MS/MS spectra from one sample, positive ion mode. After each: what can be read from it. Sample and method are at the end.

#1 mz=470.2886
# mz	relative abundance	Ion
409.2351	10.9	C19H38O7P+ (C2H7NO lost)
330.2722	5.9
329.2692	92.5	C19H37O4+
209.0787	5.6
155.0107	100.0	C3H8O5P+
133.0861	4.6	C6H13O3+
123.0806	11.4	C8H11O+
123.0418	7.6
113.0598	7.5	C6H9O2+
111.0807	5.8	C7H11O+
Interpretation: Composition C21H45NO8P+; not identified further. Class: Glycerophospholipids. RT 6.8 min.

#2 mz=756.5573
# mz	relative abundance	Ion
713.4728	15.3
616.5402	12.3
615.5359	54.9	C40H71O4+
615.4948	9.7
601.5175	8.1	C39H69O4+
594.5547	10.1
593.5524	41.3	C38H73O4+
226.9519	19.3
164.0086	100.0
120.9663	42.9
Interpretation: phosphatidylethanolamine; PE 37:3; C42H78NO8P; [M+H]+. RT 10.8 min.

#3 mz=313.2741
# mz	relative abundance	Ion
313.2743	100.0	C19H37O3+ (precursor)
279.2322	9.4	C18H31O2+ (CH6O lost)
277.2169	2.7
181.0839	5.2
169.0864	4.4
149.1328	3.2	C11H17+
123.1169	4.9	C9H15+
123.0807	6.1	C8H11O+
121.1014	2.8	C9H13+
109.1014	9.8	C8H13+
Interpretation: Composition C19H37O3+; not identified further. RT 7.3 min.

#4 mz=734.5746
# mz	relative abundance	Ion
594.5558	27.7
593.5526	100.0	C38H73O4+
593.5146	10.5	C37H69O5+
592.5399	4.5
579.5358	7.0	C37H71O4+
239.2374	5.6	C16H31O+
137.1327	3.1
123.1170	6.5	C9H15+
111.1170	4.1	C8H15+
109.1014	8.6	C8H13+
Interpretation: Fragments are those of a phosphatidylethanolamine. Mass fits PE 35:0, C40H80NO8P, as [M+H]+. Only the total of carbons and double bonds is known. RT 10.8 min.

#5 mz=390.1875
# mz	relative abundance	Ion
349.0489	9.1
331.0383	10.3
303.0432	5.9
287.0485	5.4
261.1451	62.1	C11H21N2O5+
244.1186	22.7	C11H18NO5+
243.1342	6.9	C11H19N2O4+
198.1129	29.0	C10H16NO3+
132.1022	100.0	C6H14NO2+
130.0501	11.3	C5H8NO3+
Interpretation: Ion C16H28N3O8+, likely [M+H]+ of C16H27N3O8; structure open. Class: Carboxylic acids and derivatives. RT 1.6 min.

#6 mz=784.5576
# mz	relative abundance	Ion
672.4564	17.2
671.4530	63.1	C40H63O8+
653.4426	31.0	C40H61O7+
461.3271	36.5	C28H45O5+
265.1802	37.8	C16H25O3+
185.1176	100.0	C10H17O3+
167.1070	21.1	C10H15O2+
149.0965	14.9	C10H13O+
125.0963	32.9	C8H13O+
107.0857	22.6	C8H11+
Interpretation: Ion C43H78NO11+, likely [M+NH4]+ of C43H74O11; structure open. RT 8.7 min.

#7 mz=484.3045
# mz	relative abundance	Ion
423.2523	7.3	C20H40O7P+ (C2H7NO lost)
423.1891	7.3
344.2883	14.5
343.2849	100.0	C20H39O4+
329.2704	5.0	C19H37O4+
155.0106	76.6	C3H8O5P+
123.0806	10.4	C8H11O+
123.0418	10.3
115.0759	5.2	C6H11O2+
113.0600	8.1	C6H9O2+
Interpretation: Composition C22H47NO8P+; not identified further. Class: Glycerophospholipids. RT 7.0 min.

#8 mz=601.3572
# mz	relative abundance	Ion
601.3571	36.7	C27H49N6O9+ (precursor)
402.2435	9.9
401.2404	93.2	C18H33N4O6+
301.1401	7.1
283.1295	15.3
201.1238	100.0	C9H17N2O3+
183.1132	16.3	C9H15N2O2+
166.0867	14.9	C9H12NO2+
165.1027	8.2	C9H13N2O+
154.0866	6.6	C8H12NO2+
Interpretation: C27H48N6O9, seen as [M+H]+. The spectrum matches deferrioxamine E, C1CCCNC(=O)CCC(=O)N(O)CCCCCNC(=O)CCC(=O)N(O)CCCCCNC(=O)CCC(=O)N(O)C1 (MSI level 2). RT 3.0 min.

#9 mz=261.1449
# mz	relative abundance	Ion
261.1448	21.0	C11H21N2O5+ (precursor)
244.1183	29.0	C11H18NO5+ (NH3 lost)
198.1127	26.8	C10H16NO3+ (CH5NO2 lost)
170.1177	2.2
133.1052	2.5
132.1020	100.0	C6H14NO2+
130.0501	16.7	C5H8NO3+
Interpretation: Composition C11H21N2O5+; not identified further. RT 1.1 min.

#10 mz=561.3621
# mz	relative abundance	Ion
561.3618	71.0	C25H49N6O8+ (precursor)
443.2508	11.3	C20H35N4O7+
401.2406	13.1	C18H33N4O6+
361.2448	7.6	C16H33N4O5+
320.2383	5.4
319.2346	47.1	C14H31N4O4+ (piece *N(O)CCCCCNC(=O)CCC(=O)N(O)CCCCCN)
244.1382	7.1
243.1344	100.0	C11H19N2O4+ (piece *C(=O)CCC(=O)NCCCCCN(O)C(C)=O)
201.1237	70.8	C9H17N2O3+
183.1131	7.3	C9H15N2O2+
Interpretation: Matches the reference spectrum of deferoxamine. Formula C25H48N6O8, ion [M+H]+, structure CC(=O)N(O)CCCCCNC(=O)CCC(=O)N(O)CCCCCNC(=O)CCC(=O)N(O)CCCCCN. Stereochemistry is not determined. RT 2.3 min.

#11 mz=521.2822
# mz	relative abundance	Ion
262.1485	7.3
261.1450	100.0	C11H21N2O5+
244.1184	12.4	C11H18NO5+
243.1342	2.6
198.1128	6.5	C10H16NO3+
145.0498	3.6
132.1021	62.3	C6H14NO2+
130.0501	2.7
Interpretation: Composition C22H41N4O10+; not identified further. RT 1.1 min.

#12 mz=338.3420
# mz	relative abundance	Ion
338.3420	100.0	C22H44NO+ (precursor)
321.3158	37.8	C22H41O+ (NH3 lost)
303.3050	44.6	C22H39+ (H2O + NH3 lost)
163.1484	22.3	C12H19+
149.1329	24.2	C11H17+
135.1169	33.9	C10H15+
125.1327	16.4	C9H17+
121.1013	19.9	C9H13+
111.1170	25.0	C8H15+
109.1014	28.7	C8H13+
Interpretation: Level 3: C22H43NO | [M+H]+ | FA 22:1 amide or isomer. RT 9.1 min.

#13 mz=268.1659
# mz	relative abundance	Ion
268.1660	90.6	C13H22N3O3+ (precursor)
250.1554	3.3
227.1589	2.7
226.1555	53.6	C11H20N3O2+ (C2H2O lost)
210.1323	5.3
209.1288	100.0	C11H17N2O2+ (C2H5NO lost)
126.0916	3.1
125.0711	2.5
Interpretation: Ion C13H22N3O3+, likely [M+H]+ of C13H21N3O3; structure open. RT 1.2 min.
Ranked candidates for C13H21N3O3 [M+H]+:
- CC(=O)NCCCCC1NC(=O)C2CCCN2C1=O (in silico) (0.21)
- other (0.79)

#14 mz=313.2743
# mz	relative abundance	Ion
313.2744	100.0	C19H37O3+ (precursor)
257.2480	7.1	C16H33O2+ (C3H4O lost)
239.2375	3.8	C16H31O+ (C3H6O2 lost)
181.0838	5.8
137.1328	5.7	C10H17+
137.0963	3.3	C9H13O+
123.1171	11.4	C9H15+
123.0807	6.5	C8H11O+
109.1015	18.3	C8H13+
101.0599	3.6	C5H9O2+
Interpretation: Composition C19H37O3+; not identified further. RT 7.2 min.

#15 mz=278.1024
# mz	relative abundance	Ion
278.1027	70.2	C14H16NO5+ (precursor)
236.9389	4.1
233.1012	6.1
232.0973	100.0	C13H14NO3+ (CH2O2 lost)
213.9230	9.8
186.0917	6.1	C12H12NO+ (C2H4O4 lost)
149.0600	6.7	C9H9O2+
131.0493	20.6	C9H7O+
120.0810	16.4	C8H10N+
103.0544	8.6	C8H7+
Interpretation: Ion C14H16NO5+, likely [M+H]+ of C14H15NO5; structure open. RT 1.5 min.
Ranked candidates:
- O=C(O)C1CCC(=O)N1C(Cc1ccccc1)C(=O)O as [M+H]+ (in silico) (0.13)
- 2-[[(1R)-1-carboxy-2-phenylethyl]amino]pentanedioic acid, O=C(O)CCC(NC(Cc1ccccc1)C(=O)O)C(=O)O as [M+H-H2O]+ (0.12)
- O=C(O)C1CC(=O)N(C(Cc2ccccc2)C(=O)O)C1 as [M+H]+ (0.07)
- CC(=CC(=O)O)C(=O)NC(Cc1ccccc1)C(=O)O as [M+H]+ (0.04)
- other (0.64)

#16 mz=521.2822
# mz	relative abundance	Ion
262.1485	6.9
261.1449	100.0	C11H21N2O5+
244.1183	11.7	C11H18NO5+
198.1127	5.9	C10H16NO3+
132.1021	59.9	C6H14NO2+
130.0501	2.6
Interpretation: Composition C22H41N4O10+; not identified further. RT 1.2 min.

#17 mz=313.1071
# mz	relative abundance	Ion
313.1076	20.3	C18H17O5+ (precursor)
295.0970	5.3	C18H15O4+ (H2O lost)
271.0969	14.1	C16H15O4+ (C2H2O lost)
255.0656	6.6	C15H11O4+ (C3H6O lost)
230.0898	10.6
229.0864	100.0	C14H13O3+ (C4H4O2 lost)
201.0912	4.8	C13H13O2+
Interpretation: Ion C18H17O5+, likely [M+H]+ of C18H16O5; structure open. RT 5.3 min.
Ranked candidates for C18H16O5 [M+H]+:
- Phaeochromycin C, CCCc1cc(=O)c2c(Cc3cc(O)cc(=O)o3)cccc2o1 (0.26)
- Phaeochromycin A, CCCc1cc(O)c2c(O)cccc2c1-c1cc(O)cc(=O)o1 (0.25)
- 2,6-diacetyl-8,9b-dimethyldibenzofuran-1,3-dione, CC(=O)c1cc(C)cc2c1OC1=CC(=O)C(C(C)=O)C(=O)C12C (0.05)
- other (0.44)

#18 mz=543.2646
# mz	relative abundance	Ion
414.2096	2.6
301.1247	2.1
284.1305	8.3
283.1270	100.0	C11H20N2NaO5+
265.1164	7.8	C11H18N2NaO4+
154.0842	13.8	C6H13NNaO2+
152.0321	14.8	C5H7NNaO3+
Interpretation: Composition C22H40N4NaO10+; not identified further. Class: Carboxylic acids and derivatives. RT 1.3 min.

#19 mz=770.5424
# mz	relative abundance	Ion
671.4514	34.1	C40H63O8+ (C2H13NO3 lost)
657.4373	100.0	C39H61O8+
639.4268	70.1	C39H59O7+
621.4163	29.5
461.3271	84.4	C28H45O5+
331.2278	28.5	C21H31O3+
265.1803	67.2	C16H25O3+
185.1176	44.9	C10H17O3+
149.0964	29.5	C10H13O+
125.0963	53.1	C8H13O+
Interpretation: Ion C42H76NO11+, likely [M+NH4]+ of C42H72O11; structure open. RT 8.9 min.

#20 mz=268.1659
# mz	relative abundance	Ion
268.1661	91.4	C13H22N3O3+ (precursor)
250.1555	3.1
227.1589	3.5
226.1555	51.2	C11H20N3O2+ (C2H2O lost)
210.1324	5.7
209.1289	100.0	C11H17N2O2+ (C2H5NO lost)
126.0915	3.1
125.0712	2.6
123.0806	2.1
Interpretation: Ion C13H22N3O3+, likely [M+H]+ of C13H21N3O3; structure open. RT 1.3 min.
Ranked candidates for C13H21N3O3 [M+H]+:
- CC(=O)NCCCCC1NC(=O)C2CCCN2C1=O (in silico) (0.21)
- other (0.79)

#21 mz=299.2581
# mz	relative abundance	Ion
299.2587	100.0	C18H35O3+ (precursor)
243.2324	9.9	C15H31O2+ (C3H4O lost)
135.0807	14.0	C9H11O+
123.1170	15.0	C9H15+
123.0806	14.4	C8H11O+
113.0598	9.2	C6H9O2+
111.0806	7.3	C7H11O+
111.0443	9.2	C6H7O2+
109.1015	23.3	C8H13+
107.0858	6.3	C8H11+
Interpretation: Composition C18H35O3+; not identified further. RT 6.8 min.

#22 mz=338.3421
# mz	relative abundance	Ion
338.3422	100.0	C22H44NO+ (precursor)
321.3157	54.8	C22H41O+ (NH3 lost)
303.3050	68.2	C22H39+ (H2O + NH3 lost)
209.0789	36.7
149.1328	48.3	C11H17+
135.1170	38.4	C10H15+
123.1170	31.3	C9H15+
121.1014	31.4	C9H13+
111.1170	31.7	C8H15+
109.1014	32.7	C8H13+
Interpretation: Level 3: C22H43NO | [M+H]+ | FA 22:1 amide or isomer. RT 8.4 min.

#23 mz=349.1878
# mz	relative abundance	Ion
349.1878	100.0	C17H25N4O4+ (precursor)
314.1505	15.6	C17H20N3O3+ (H2O + NH3 lost)
290.1392	7.0	C16H20NO4+ (CH5N3 lost)
289.1551	9.4	C16H21N2O3+ (CH4N2O lost)
272.1286	11.8	C16H18NO3+ (CH7N3O lost)
249.1715	33.8	C13H21N4O+
232.1449	15.3	C13H18N3O+
190.1230	29.5	C12H16NO+
173.0965	6.9	C12H13O+
172.1124	5.9	C12H14N+
Interpretation: Ion C17H25N4O4+, likely [M+H]+ of C17H24N4O4; structure open. RT 2.2 min.

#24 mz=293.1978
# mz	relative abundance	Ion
293.1976	100.0	C15H25N4O2+ (precursor)
259.1445	11.2
251.1758	2.1	C14H23N2O2+ (CH2N2 lost)
234.1493	9.1	C14H20NO2+ (CH5N3 lost)
233.1652	6.8	C14H21N2O+ (CH4N2O lost)
217.1339	9.6	C13H17N2O+ (C2H8N2O lost)
200.1072	4.3	C13H14NO+ (C2H11N3O lost)
195.0515	5.4
174.1280	16.4	C12H16N+
157.1014	4.5	C12H13+
Interpretation: Best ion formula, uncertain: C15H25N4O2+. RT 1.9 min.

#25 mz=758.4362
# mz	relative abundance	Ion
392.1461	24.1	C18H22N3O7+
367.2964	70.4	C21H39N2O3+
350.1356	13.4	C16H20N3O6+
332.1247	40.2	C16H18N3O5+
223.2061	13.2	C15H27O+
171.0767	24.2	C7H11N2O3+
145.0974	100.0	C6H13N2O2+
142.0866	38.5	C7H12NO2+
129.1024	9.2	C6H13N2O+
100.0759	79.6	C5H10NO+
Interpretation: Composition C39H60N5O10+; not identified further. RT 7.9 min.

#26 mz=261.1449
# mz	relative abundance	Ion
261.1447	21.2	C11H21N2O5+ (precursor)
244.1182	27.9	C11H18NO5+ (NH3 lost)
243.1343	2.1
198.1126	25.2	C10H16NO3+ (CH5NO2 lost)
142.0500	2.0
133.1052	3.0
132.1020	100.0	C6H14NO2+
130.0501	16.2	C5H8NO3+
Interpretation: Composition C11H21N2O5+; not identified further. Class: Carboxylic acids and derivatives. RT 1.2 min.

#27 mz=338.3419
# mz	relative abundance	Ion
338.3423	100.0	C22H44NO+ (precursor)
321.3159	62.7	C22H41O+ (NH3 lost)
303.3051	66.3	C22H39+ (H2O + NH3 lost)
149.1329	34.8	C11H17+
135.1170	39.7	C10H15+
123.1170	23.9	C9H15+
121.1014	31.6	C9H13+
114.0916	24.9	C6H12NO+
111.1170	36.4	C8H15+
109.1014	40.0	C8H13+
Interpretation: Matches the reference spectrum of FA 22:1 amide: C22H43NO, ion [M+H]+. Double-bond position and branching are not determined. RT 8.9 min.

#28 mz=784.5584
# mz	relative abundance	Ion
671.4531	72.2	C40H63O8+
653.4423	37.9	C40H61O7+
461.3271	41.3	C28H45O5+
265.1805	55.6	C16H25O3+
237.1492	19.7	C14H21O3+
185.1176	100.0	C10H17O3+
167.1072	27.1	C10H15O2+
149.0965	22.9	C10H13O+
125.0962	34.4	C8H13O+
107.0858	22.7	C8H11+
Interpretation: Ion C43H78NO11+, likely [M+NH4]+ of C43H74O11; structure open. RT 8.6 min.

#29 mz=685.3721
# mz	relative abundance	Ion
685.3726	39.8	C38H49N6O6+ (precursor)
538.3033	24.4	C29H40N5O5+
311.1396	65.8	C18H19N2O3+
283.1446	65.3	C17H19N2O2+
276.1712	74.3	C15H22N3O2+
247.1446	66.8	C14H19N2O2+
231.1497	27.8	C14H19N2O+
136.0759	40.4	C8H10NO+
129.1025	100.0	C6H13N2O+
120.0810	27.4	C8H10N+
Interpretation: Ion C38H49N6O6+, likely [M+H]+ of C38H48N6O6; structure open. RT 4.5 min.

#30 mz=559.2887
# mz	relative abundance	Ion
300.2621	10.0
299.2587	100.0	C18H35O3+
155.0107	19.8	C3H8O5P+
109.1014	2.1
Interpretation: Composition C24H48O12P+; not identified further. Class: Glycerophospholipids. RT 7.0 min.

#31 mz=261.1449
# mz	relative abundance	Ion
261.1448	21.4	C11H21N2O5+ (precursor)
244.1183	28.9	C11H18NO5+ (NH3 lost)
198.1127	25.5	C10H16NO3+ (CH5NO2 lost)
133.1053	2.6
132.1020	100.0	C6H14NO2+
130.0501	16.1	C5H8NO3+
Interpretation: Composition C11H21N2O5+; not identified further. Class: Carboxylic acids and derivatives. RT 1.3 min.

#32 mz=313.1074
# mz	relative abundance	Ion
313.1075	21.9	C18H17O5+ (precursor)
295.0969	5.6	C18H15O4+ (H2O lost)
271.0969	14.3	C16H15O4+ (C2H2O lost)
255.0656	6.6	C15H11O4+ (C3H6O lost)
230.0897	9.5
229.0864	100.0	C14H13O3+ (C4H4O2 lost)
201.0913	4.8	C13H13O2+
Interpretation: Composition C18H17O5+; not identified further. RT 4.7 min.

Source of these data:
MS platform: Q Exactive
Method: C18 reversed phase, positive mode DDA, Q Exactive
Run type: pooled QC
Study: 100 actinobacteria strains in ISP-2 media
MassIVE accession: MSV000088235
